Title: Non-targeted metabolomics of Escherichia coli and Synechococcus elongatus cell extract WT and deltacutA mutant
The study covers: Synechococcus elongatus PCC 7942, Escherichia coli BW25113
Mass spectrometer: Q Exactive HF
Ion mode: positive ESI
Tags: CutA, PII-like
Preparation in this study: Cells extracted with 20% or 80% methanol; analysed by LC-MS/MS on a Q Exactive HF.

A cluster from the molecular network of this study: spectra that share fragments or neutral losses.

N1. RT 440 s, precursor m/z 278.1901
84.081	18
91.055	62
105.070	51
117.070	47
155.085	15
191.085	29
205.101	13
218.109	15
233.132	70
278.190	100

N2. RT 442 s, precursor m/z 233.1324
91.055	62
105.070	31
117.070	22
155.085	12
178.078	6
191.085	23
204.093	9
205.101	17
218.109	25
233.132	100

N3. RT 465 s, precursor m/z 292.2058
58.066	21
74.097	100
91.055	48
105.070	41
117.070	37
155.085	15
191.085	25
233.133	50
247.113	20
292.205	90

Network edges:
N1 = N2 +C2H7N (45.058)
N3 = N1 +CH2 (14.016)

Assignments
N1: Fragments: 233.132 C18H17+, 117.070 C9H9+, 105.070 C8H9+, 91.055 C7H7+. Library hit: Amitriptyline; C20H23N; [M+H]+; N(C)(C)CCC=C1c2ccccc2CCc2ccccc21. Class: Benzenoids > Dibenzocycloheptenes.
N2: Peaks explained: 105.070 C8H9+, 91.055 C7H7+. Composition C18H17+; not identified further. May be an in-source fragment of N1.
N3: Likely formula C21H25N ([M+H]+, ion C21H26N+). Likely class: Dibenzocycloheptenes.
